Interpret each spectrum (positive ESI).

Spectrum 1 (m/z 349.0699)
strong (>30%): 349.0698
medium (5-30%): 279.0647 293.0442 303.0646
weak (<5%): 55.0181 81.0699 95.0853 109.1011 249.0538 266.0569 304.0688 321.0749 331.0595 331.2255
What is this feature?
Ion formula C20H13O6+; adduct and structure open. Estimated probability 1.00. Elutes at 300 s.
Fragment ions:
- m/z 349.0698 C20H13O6+ precursor
- m/z 331.0595 C20H11O5+ loss of H2O
- m/z 321.0749 C19H13O5+ loss of CO
- m/z 303.0646 C19H11O4+ loss of CH2O2
- m/z 293.0442 C17H9O5+ loss of C3H4O
- m/z 279.0647 C17H11O4+ loss of C3H2O2
- m/z 266.0569 C16H10O4+•
- m/z 249.0538 C16H9O3+
- m/z 55.0181 C3H3O+

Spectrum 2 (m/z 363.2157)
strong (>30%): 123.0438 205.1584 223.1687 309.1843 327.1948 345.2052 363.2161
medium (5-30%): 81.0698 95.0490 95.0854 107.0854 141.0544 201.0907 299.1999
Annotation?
C21H31O5+; most likely C21H30O5 as [M+H]+. No structure assigned. Likely class: Prenol lipids. Estimated probability 0.97. Elutes at 322 s.
Possible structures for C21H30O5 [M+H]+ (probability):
- Tricycloalternarene K, CC(CCCC(C)C1=CCC2(C)OC3=C(CC12)C(=O)CCC3O)C(=O)O 0.08
- CC(CCCC(C)C1=CCC2(C)OC3=C(CC12)C(=O)C(O)CC3)C(=O)O 0.04
- CC(C=O)=CCCC(C)C1=CCC(C)(O)C1CC1=C(O)CCC(O)C1=O 0.03
- none of these 0.85
Fragment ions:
- m/z 363.2161 C21H31O5+ precursor
- m/z 345.2052 C21H29O4+ loss of H2O
- m/z 327.1948 C21H27O3+ loss of 2 H2O
- m/z 309.1843 C21H25O2+ loss of 3 H2O
- m/z 299.1999 C20H27O2+ loss of CH2O2 + H2O
- m/z 223.1687 C14H23O2+
- m/z 205.1584 C14H21O+
- m/z 201.0907 C13H13O2+
- m/z 141.0544 C7H9O3+
- m/z 123.0438 C7H7O2+
- m/z 107.0854 C8H11+
- m/z 95.0854 C7H11+
- m/z 95.0490 C6H7O+
- m/z 81.0698 C6H9+

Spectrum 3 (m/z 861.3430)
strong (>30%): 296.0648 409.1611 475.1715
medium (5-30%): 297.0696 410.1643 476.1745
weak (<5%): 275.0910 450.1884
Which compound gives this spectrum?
No annotation. Elutes at 296 s.

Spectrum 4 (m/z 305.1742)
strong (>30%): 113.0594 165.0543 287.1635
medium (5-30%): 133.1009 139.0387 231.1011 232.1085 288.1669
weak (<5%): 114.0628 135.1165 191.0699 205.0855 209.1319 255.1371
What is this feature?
Ion formula C18H25O4+; adduct and structure open. Estimated probability 1.00. Elutes at 318 s.
Fragment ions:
- m/z 287.1635 C18H23O3+ loss of H2O
- m/z 231.1011 C14H15O3+ loss of C4H10O
- m/z 205.0855 C12H13O3+
- m/z 165.0543 C9H9O3+
- m/z 139.0387 C7H7O3+
- m/z 133.1009 C10H13+
- m/z 113.0594 C6H9O2+

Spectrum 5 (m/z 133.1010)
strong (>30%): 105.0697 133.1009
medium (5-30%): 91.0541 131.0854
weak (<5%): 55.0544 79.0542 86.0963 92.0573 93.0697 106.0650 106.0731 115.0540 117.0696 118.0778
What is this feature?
Ion formula C10H13+; adduct and structure open. Estimated probability 1.00. Elutes at 295 s.
Fragment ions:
- m/z 133.1009 C10H13+ precursor
- m/z 105.0697 C8H9+ loss of C2H4
- m/z 93.0697 C7H9+ loss of C3H4
- m/z 91.0541 C7H7+ loss of C3H6
- m/z 79.0542 C6H7+ loss of C4H6

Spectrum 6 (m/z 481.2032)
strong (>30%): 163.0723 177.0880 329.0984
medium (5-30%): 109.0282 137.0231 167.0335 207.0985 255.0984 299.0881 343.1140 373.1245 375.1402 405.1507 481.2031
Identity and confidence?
Unknown. Elutes at 303 s.

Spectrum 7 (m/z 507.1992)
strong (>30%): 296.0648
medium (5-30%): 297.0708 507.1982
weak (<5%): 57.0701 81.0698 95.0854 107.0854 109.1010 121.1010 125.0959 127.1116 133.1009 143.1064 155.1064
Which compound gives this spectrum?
No confident match or formula. Elutes at 299 s.

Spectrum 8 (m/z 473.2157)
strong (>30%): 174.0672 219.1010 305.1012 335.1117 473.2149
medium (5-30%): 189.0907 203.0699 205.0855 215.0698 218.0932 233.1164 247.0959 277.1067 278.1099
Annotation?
Ion formula C26H33O8+; adduct and structure open. Estimated probability 0.95. Elutes at 308 s.
Fragment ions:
- m/z 473.2149 C26H33O8+ precursor
- m/z 335.1117 C17H19O7+
- m/z 305.1012 C16H17O6+
- m/z 277.1067 C15H17O5+
- m/z 247.0959 C14H15O4+
- m/z 233.1164 C14H17O3+
- m/z 219.1010 C13H15O3+
- m/z 218.0932 C13H14O3+•
- m/z 215.0698 C13H11O3+
- m/z 205.0855 C12H13O3+
- m/z 203.0699 C12H11O3+
- m/z 189.0907 C12H13O2+
- m/z 174.0672 C11H10O2+•

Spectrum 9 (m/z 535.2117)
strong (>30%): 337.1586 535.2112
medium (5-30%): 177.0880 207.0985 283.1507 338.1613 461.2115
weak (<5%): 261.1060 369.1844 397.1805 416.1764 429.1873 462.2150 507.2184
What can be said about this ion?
No annotation. Elutes at 303 s.

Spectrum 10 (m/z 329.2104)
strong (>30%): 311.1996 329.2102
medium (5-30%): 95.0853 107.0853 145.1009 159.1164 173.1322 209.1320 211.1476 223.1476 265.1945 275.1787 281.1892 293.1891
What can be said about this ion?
Level 3: related to the [M+H-H2O]+ ion of 5,9-dimethyltetracyclo[11.2.1.0,.0,]hexadecane-5,14-dicarboxylic acid, CC1(C(=O)O)CCCC2(C)C3CCC4CC3(CCC12)CC4C(=O)O, with +C (+12.0000 Da). That gives C21H29O3+. The scaffold is a hypothesis. Elutes at 291 s.
Fragment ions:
- m/z 329.2102 C21H29O3+ precursor
- m/z 311.1996 C21H27O2+ loss of H2O
- m/z 293.1891 C21H25O+ loss of 2 H2O
- m/z 281.1892 C20H25O+ loss of CH4O2
- m/z 275.1787 C21H23+ loss of 3 H2O
- m/z 265.1945 C20H25+ loss of CH2O2 + H2O
- m/z 223.1476 C17H19+
- m/z 211.1476 C16H19+
- m/z 209.1320 C16H17+
- m/z 173.1322 C13H17+
- m/z 159.1164 C12H15+
- m/z 145.1009 C11H13+
- m/z 107.0853 C8H11+
- m/z 95.0853 C7H11+

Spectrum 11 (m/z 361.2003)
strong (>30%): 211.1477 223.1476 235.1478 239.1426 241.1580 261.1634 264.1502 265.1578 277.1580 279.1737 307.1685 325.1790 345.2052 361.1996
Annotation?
Ion formula C21H29O5+; adduct and structure open. Estimated probability 1.00. Elutes at 314 s.
Fragment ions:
- m/z 361.1996 C21H29O5+ precursor
- m/z 325.1790 C21H25O3+ loss of 2 H2O
- m/z 307.1685 C21H23O2+ loss of 3 H2O
- m/z 279.1737 C20H23O+ loss of CH6O4
- m/z 277.1580 C20H21O+ loss of CH8O4
- m/z 265.1578 C19H21O+ loss of C2H8O4
- m/z 264.1502 C19H20O+•
- m/z 261.1634 C20H21+
- m/z 241.1580 C17H21O+
- m/z 239.1426 C17H19O+
- m/z 235.1478 C18H19+
- m/z 223.1476 C17H19+
- m/z 211.1477 C16H19+

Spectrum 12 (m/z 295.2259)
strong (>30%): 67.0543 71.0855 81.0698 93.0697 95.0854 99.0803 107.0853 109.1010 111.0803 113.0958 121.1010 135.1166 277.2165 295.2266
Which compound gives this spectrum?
Ion formula C18H31O3+; adduct and structure open. Estimated probability 1.00. Elutes at 294 s.
Fragment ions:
- m/z 295.2266 C18H31O3+ precursor
- m/z 277.2165 C18H29O2+ loss of H2O
- m/z 135.1166 C10H15+
- m/z 121.1010 C9H13+
- m/z 113.0958 C7H13O+
- m/z 111.0803 C7H11O+
- m/z 109.1010 C8H13+
- m/z 107.0853 C8H11+
- m/z 99.0803 C6H11O+
- m/z 95.0854 C7H11+
- m/z 93.0697 C7H9+
- m/z 81.0698 C6H9+
- m/z 71.0855 C5H11+
- m/z 67.0543 C5H7+

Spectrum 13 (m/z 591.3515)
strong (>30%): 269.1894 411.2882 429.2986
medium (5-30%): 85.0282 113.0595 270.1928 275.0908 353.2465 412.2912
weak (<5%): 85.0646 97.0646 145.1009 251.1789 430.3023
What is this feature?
C33H51O9+; most likely C33H50O9 as [M+H]+. No structure assigned. Likely class: Steroids and steroid derivatives. Estimated probability 0.97. Elutes at 316 s.
Fragment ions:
- m/z 429.2986 C27H41O4+
- m/z 411.2882 C27H39O3+
- m/z 353.2465 C24H33O2+
- m/z 275.0908 C15H15O5+
- m/z 269.1894 C19H25O+
- m/z 113.0595 C6H9O2+
- m/z 85.0282 C4H5O2+

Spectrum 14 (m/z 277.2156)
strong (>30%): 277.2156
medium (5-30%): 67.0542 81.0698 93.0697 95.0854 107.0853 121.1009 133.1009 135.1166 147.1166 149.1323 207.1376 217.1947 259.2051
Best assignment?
Ion formula C18H29O2+; adduct and structure open. Likely class: Fatty Acyls. Estimated probability 1.00. Elutes at 323 s.
Fragment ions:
- m/z 277.2156 C18H29O2+ precursor
- m/z 259.2051 C18H27O+ loss of H2O
- m/z 217.1947 C16H25+ loss of C2H4O2
- m/z 207.1376 C13H19O2+ loss of C5H10
- m/z 149.1323 C11H17+
- m/z 147.1166 C11H15+
- m/z 135.1166 C10H15+
- m/z 133.1009 C10H13+
- m/z 121.1009 C9H13+
- m/z 107.0853 C8H11+
- m/z 95.0854 C7H11+
- m/z 93.0697 C7H9+
- m/z 81.0698 C6H9+
- m/z 67.0542 C5H7+

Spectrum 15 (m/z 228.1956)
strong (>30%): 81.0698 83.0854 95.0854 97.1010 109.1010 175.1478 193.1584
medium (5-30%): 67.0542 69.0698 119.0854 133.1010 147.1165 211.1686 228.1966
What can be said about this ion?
Ion formula C13H26NO2+; adduct and structure open. Likely class: Fatty Acyls. Estimated probability 1.00. Elutes at 296 s.
Fragment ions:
- m/z 228.1966 C13H26NO2+ precursor
- m/z 211.1686 C13H23O2+ loss of NH3
- m/z 193.1584 C13H21O+ loss of H2O + NH3
- m/z 175.1478 C13H19+ loss of 2 H2O + NH3
- m/z 147.1165 C11H15+ loss of C2H11NO2
- m/z 133.1010 C10H13+ loss of C3H13NO2
- m/z 119.0854 C9H11+
- m/z 109.1010 C8H13+
- m/z 97.1010 C7H13+
- m/z 95.0854 C7H11+
- m/z 83.0854 C6H11+
- m/z 81.0698 C6H9+
- m/z 69.0698 C5H9+
- m/z 67.0542 C5H7+

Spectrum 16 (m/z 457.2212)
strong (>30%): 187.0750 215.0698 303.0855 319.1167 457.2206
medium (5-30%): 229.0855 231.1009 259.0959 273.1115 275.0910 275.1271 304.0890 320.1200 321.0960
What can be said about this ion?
Ion formula C26H33O7+; adduct and structure open. Estimated probability 0.98. Elutes at 326 s.
Fragment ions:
- m/z 457.2206 C26H33O7+ precursor
- m/z 321.0960 C16H17O7+
- m/z 319.1167 C17H19O6+
- m/z 303.0855 C16H15O6+
- m/z 275.1271 C16H19O4+
- m/z 275.0910 C15H15O5+
- m/z 273.1115 C16H17O4+
- m/z 259.0959 C15H15O4+
- m/z 231.1009 C14H15O3+
- m/z 229.0855 C14H13O3+
- m/z 215.0698 C13H11O3+
- m/z 187.0750 C12H11O2+

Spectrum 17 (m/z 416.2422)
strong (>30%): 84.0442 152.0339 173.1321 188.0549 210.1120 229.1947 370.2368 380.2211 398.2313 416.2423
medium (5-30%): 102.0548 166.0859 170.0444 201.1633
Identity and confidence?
C24H34NO5+; most likely C24H33NO5 as [M+H]+. No structure assigned. Estimated probability 0.99. Elutes at 293 s.
Fragment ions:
- m/z 416.2423 C24H34NO5+ precursor
- m/z 398.2313 C24H32NO4+ loss of H2O
- m/z 380.2211 C24H30NO3+ loss of 2 H2O
- m/z 370.2368 C23H32NO3+ loss of CH2O2
- m/z 229.1947 C17H25+
- m/z 210.1120 C11H16NO3+
- m/z 201.1633 C15H21+
- m/z 188.0549 C7H10NO5+
- m/z 173.1321 C13H17+
- m/z 170.0444 C7H8NO4+
- m/z 166.0859 C9H12NO2+
- m/z 152.0339 C7H6NO3+
- m/z 102.0548 C4H8NO2+
- m/z 84.0442 C4H6NO+

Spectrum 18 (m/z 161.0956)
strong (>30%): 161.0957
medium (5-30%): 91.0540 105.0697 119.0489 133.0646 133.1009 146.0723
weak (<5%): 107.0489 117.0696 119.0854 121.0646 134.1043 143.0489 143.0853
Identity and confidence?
Ion formula C11H13O+; adduct and structure open. Estimated probability 1.00. Elutes at 295 s.
Fragment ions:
- m/z 161.0957 C11H13O+ precursor
- m/z 146.0723 C10H10O+•
- m/z 143.0853 C11H11+ loss of H2O
- m/z 133.1009 C10H13+ loss of CO
- m/z 133.0646 C9H9O+ loss of C2H4
- m/z 121.0646 C8H9O+ loss of C3H4
- m/z 119.0854 C9H11+ loss of C2H2O
- m/z 119.0489 C8H7O+ loss of C3H6
- m/z 117.0696 C9H9+ loss of C2H4O
- m/z 107.0489 C7H7O+ loss of C4H6
- m/z 105.0697 C8H9+ loss of C3H4O
- m/z 91.0540 C7H7+ loss of C4H6O

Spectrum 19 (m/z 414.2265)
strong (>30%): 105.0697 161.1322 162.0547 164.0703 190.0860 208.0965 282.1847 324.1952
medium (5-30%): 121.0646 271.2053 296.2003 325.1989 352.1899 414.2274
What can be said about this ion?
Ion formula C24H32NO5+; adduct and structure open. Estimated probability 0.95. Elutes at 311 s.
Fragment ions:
- m/z 414.2274 C24H32NO5+ precursor
- m/z 352.1899 C22H26NO3+ loss of C2H6O2
- m/z 324.1952 C21H26NO2+ loss of C3H6O3
- m/z 296.2003 C20H26NO+
- m/z 282.1847 C19H24NO+
- m/z 271.2053 C19H27O+
- m/z 208.0965 C11H14NO3+
- m/z 190.0860 C11H12NO2+
- m/z 164.0703 C9H10NO2+
- m/z 162.0547 C9H8NO2+
- m/z 161.1322 C12H17+
- m/z 121.0646 C8H9O+
- m/z 105.0697 C8H9+

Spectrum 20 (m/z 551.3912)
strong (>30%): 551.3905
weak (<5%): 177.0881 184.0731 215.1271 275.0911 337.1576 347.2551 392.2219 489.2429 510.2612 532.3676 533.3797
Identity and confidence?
Not annotated. Elutes at 315 s.

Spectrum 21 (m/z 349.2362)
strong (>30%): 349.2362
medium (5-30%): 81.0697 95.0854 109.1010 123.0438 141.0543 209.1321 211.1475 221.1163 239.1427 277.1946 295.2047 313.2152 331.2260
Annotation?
Ion formula C21H33O4+; adduct and structure open. Estimated probability 1.00. Elutes at 292 s.
Fragment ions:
- m/z 349.2362 C21H33O4+ precursor
- m/z 331.2260 C21H31O3+ loss of H2O
- m/z 313.2152 C21H29O2+ loss of 2 H2O
- m/z 295.2047 C21H27O+ loss of 3 H2O
- m/z 277.1946 C21H25+ loss of H8O4
- m/z 221.1163 C13H17O3+
- m/z 141.0543 C7H9O3+
- m/z 123.0438 C7H7O2+
- m/z 109.1010 C8H13+
- m/z 95.0854 C7H11+
- m/z 81.0697 C6H9+

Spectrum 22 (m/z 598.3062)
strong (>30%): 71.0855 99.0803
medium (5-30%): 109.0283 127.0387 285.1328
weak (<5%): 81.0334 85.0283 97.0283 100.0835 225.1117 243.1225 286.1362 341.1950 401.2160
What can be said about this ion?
C26H48NO14+; most likely C26H44O14 as [M+NH4]+. No structure assigned. Likely class: Saccharolipids. Estimated probability 1.00. Elutes at 306 s.
Fragment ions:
- m/z 285.1328 C14H21O6+
- m/z 225.1117 C12H17O4+
- m/z 127.0387 C6H7O3+
- m/z 109.0283 C6H5O2+
- m/z 99.0803 C6H11O+
- m/z 71.0855 C5H11+

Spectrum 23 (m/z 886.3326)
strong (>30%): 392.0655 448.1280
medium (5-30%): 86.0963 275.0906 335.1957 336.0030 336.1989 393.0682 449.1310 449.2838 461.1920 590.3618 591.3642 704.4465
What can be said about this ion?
Unknown. Elutes at 325 s.

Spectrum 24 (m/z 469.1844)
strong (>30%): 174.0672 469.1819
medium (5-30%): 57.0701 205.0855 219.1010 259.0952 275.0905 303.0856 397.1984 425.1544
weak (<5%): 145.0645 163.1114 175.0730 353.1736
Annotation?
No annotation. Elutes at 325 s.

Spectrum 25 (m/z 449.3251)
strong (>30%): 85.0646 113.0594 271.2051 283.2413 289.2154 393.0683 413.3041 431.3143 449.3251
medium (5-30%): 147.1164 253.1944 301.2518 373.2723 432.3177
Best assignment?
C27H45O5+; most likely C27H44O5 as [M+H]+. No structure assigned. Likely class: Steroids and steroid derivatives. Estimated probability 0.92. Elutes at 317 s.
Fragment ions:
- m/z 449.3251 C27H45O5+ precursor
- m/z 431.3143 C27H43O4+ loss of H2O
- m/z 413.3041 C27H41O3+ loss of 2 H2O
- m/z 373.2723 C24H37O3+ loss of C3H8O2
- m/z 301.2518 C21H33O+
- m/z 289.2154 C19H29O2+
- m/z 283.2413 C21H31+
- m/z 271.2051 C19H27O+
- m/z 147.1164 C11H15+
- m/z 113.0594 C6H9O2+
- m/z 85.0646 C5H9O+

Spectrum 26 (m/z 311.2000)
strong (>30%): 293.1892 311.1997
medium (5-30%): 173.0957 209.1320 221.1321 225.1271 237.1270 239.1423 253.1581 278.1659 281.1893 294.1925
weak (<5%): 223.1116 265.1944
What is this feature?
Ion formula C21H27O2+; adduct and structure open. Estimated probability 0.99. Elutes at 320 s.
Fragment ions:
- m/z 311.1997 C21H27O2+ precursor
- m/z 293.1892 C21H25O+ loss of H2O
- m/z 281.1893 C20H25O+ loss of CH2O
- m/z 265.1944 C20H25+ loss of CH2O2
- m/z 253.1581 C18H21O+ loss of C3H6O
- m/z 239.1423 C17H19O+ loss of C4H8O
- m/z 237.1270 C17H17O+ loss of C4H10O
- m/z 225.1271 C16H17O+ loss of C5H10O
- m/z 223.1116 C16H15O+ loss of C5H12O
- m/z 221.1321 C17H17+ loss of C4H10O2
- m/z 209.1320 C16H17+
- m/z 173.0957 C12H13O+

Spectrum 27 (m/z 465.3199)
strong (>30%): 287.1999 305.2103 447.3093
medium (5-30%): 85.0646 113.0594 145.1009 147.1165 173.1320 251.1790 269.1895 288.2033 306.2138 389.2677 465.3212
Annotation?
Ion formula C27H45O6+; adduct and structure open. Likely class: Steroids and steroid derivatives. Estimated probability 1.00. Elutes at 320 s.
Fragment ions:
- m/z 465.3212 C27H45O6+ precursor
- m/z 447.3093 C27H43O5+ loss of H2O
- m/z 389.2677 C24H37O4+ loss of C3H8O2
- m/z 305.2103 C19H29O3+
- m/z 287.1999 C19H27O2+
- m/z 251.1790 C19H23+
- m/z 173.1320 C13H17+
- m/z 147.1165 C11H15+
- m/z 145.1009 C11H13+
- m/z 113.0594 C6H9O2+
- m/z 85.0646 C5H9O+

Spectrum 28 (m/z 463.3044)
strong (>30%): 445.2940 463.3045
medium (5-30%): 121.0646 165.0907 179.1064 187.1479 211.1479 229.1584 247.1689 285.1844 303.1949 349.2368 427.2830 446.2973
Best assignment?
Ion formula C27H43O6+; adduct and structure open. Estimated probability 1.00. Elutes at 298 s.
Fragment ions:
- m/z 463.3045 C27H43O6+ precursor
- m/z 445.2940 C27H41O5+ loss of H2O
- m/z 427.2830 C27H39O4+ loss of 2 H2O
- m/z 349.2368 C21H33O4+
- m/z 303.1949 C19H27O3+
- m/z 285.1844 C19H25O2+
- m/z 247.1689 C16H23O2+
- m/z 229.1584 C16H21O+
- m/z 211.1479 C16H19+
- m/z 187.1479 C14H19+
- m/z 179.1064 C11H15O2+
- m/z 165.0907 C10H13O2+
- m/z 121.0646 C8H9O+

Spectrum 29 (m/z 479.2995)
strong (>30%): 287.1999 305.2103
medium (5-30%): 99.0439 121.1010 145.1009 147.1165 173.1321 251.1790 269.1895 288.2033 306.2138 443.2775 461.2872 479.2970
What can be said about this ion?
Ion formula C27H43O7+; adduct and structure open. Likely class: Steroids and steroid derivatives. Estimated probability 1.00. Elutes at 320 s.
Fragment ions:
- m/z 479.2970 C27H43O7+ precursor
- m/z 461.2872 C27H41O6+ loss of H2O
- m/z 443.2775 C27H39O5+ loss of 2 H2O
- m/z 305.2103 C19H29O3+
- m/z 287.1999 C19H27O2+
- m/z 269.1895 C19H25O+
- m/z 251.1790 C19H23+
- m/z 173.1321 C13H17+
- m/z 147.1165 C11H15+
- m/z 145.1009 C11H13+
- m/z 121.1010 C9H13+
- m/z 99.0439 C5H7O2+

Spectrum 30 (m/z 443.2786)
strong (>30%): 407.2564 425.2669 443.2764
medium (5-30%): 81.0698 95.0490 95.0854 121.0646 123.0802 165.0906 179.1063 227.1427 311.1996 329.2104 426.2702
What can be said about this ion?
Ion formula C27H39O5+; adduct and structure open. Estimated probability 1.00. Elutes at 316 s.
Fragment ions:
- m/z 443.2764 C27H39O5+ precursor
- m/z 425.2669 C27H37O4+ loss of H2O
- m/z 407.2564 C27H35O3+ loss of 2 H2O
- m/z 329.2104 C21H29O3+
- m/z 311.1996 C21H27O2+
- m/z 227.1427 C16H19O+
- m/z 179.1063 C11H15O2+
- m/z 165.0906 C10H13O2+
- m/z 123.0802 C8H11O+
- m/z 121.0646 C8H9O+
- m/z 95.0854 C7H11+
- m/z 95.0490 C6H7O+
- m/z 81.0698 C6H9+

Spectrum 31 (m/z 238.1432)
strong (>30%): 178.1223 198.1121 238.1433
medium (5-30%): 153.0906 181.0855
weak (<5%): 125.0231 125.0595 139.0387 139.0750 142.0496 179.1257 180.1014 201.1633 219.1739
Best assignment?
Ion formula C13H20NO3+; adduct and structure open. Estimated probability 1.00. Elutes at 290 s.
Fragment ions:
- m/z 238.1433 C13H20NO3+ precursor
- m/z 198.1121 C10H16NO3+ loss of C3H4
- m/z 181.0855 C10H13O3+ loss of C3H7N
- m/z 178.1223 C11H16NO+ loss of C2H4O2
- m/z 153.0906 C9H13O2+ loss of C4H7NO
- m/z 142.0496 C6H8NO3+ loss of C7H12

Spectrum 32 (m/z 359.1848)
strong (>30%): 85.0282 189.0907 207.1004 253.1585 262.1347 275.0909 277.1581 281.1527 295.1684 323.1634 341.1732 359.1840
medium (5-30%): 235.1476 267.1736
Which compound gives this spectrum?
Ion formula C21H27O5+; adduct and structure open. Estimated probability 1.00. Elutes at 296 s.
Fragment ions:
- m/z 359.1840 C21H27O5+ precursor
- m/z 341.1732 C21H25O4+ loss of H2O
- m/z 323.1634 C21H23O3+ loss of 2 H2O
- m/z 295.1684 C20H23O2+ loss of CH2O2 + H2O
- m/z 281.1527 C19H21O2+ loss of C2H6O3
- m/z 277.1581 C20H21O+ loss of CH6O4
- m/z 275.0909 C15H15O5+ loss of C6H12
- m/z 267.1736 C19H23O+ loss of C2H4O4
- m/z 262.1347 C19H18O+•
- m/z 253.1585 C18H21O+
- m/z 235.1476 C18H19+
- m/z 207.1004 C12H15O3+
- m/z 189.0907 C12H13O2+
- m/z 85.0282 C4H5O2+

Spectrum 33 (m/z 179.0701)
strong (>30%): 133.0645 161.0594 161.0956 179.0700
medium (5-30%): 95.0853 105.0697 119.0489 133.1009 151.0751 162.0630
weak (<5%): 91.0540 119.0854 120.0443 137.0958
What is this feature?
C10H11O3+; most likely C10H10O3 as [M+H]+. No structure assigned. Estimated probability 0.92. Elutes at 293 s.
Fragment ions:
- m/z 179.0700 C10H11O3+ precursor
- m/z 161.0594 C10H9O2+ loss of H2O
- m/z 151.0751 C9H11O2+ loss of CO
- m/z 133.0645 C9H9O+ loss of CH2O2
- m/z 119.0489 C8H7O+ loss of C2H4O2
- m/z 105.0697 C8H9+ loss of C2H2O3
- m/z 95.0853 C7H11+ loss of C3O3
- m/z 91.0540 C7H7+ loss of C3H4O3

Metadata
Organism or sample type: Alternaria
MS platform: Q Exactive
Sample: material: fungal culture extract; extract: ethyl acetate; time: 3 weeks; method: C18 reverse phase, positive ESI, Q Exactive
Project: Chemical and Genetic Fungal Diversity
Keywords: LCMS, ALTERNARIA
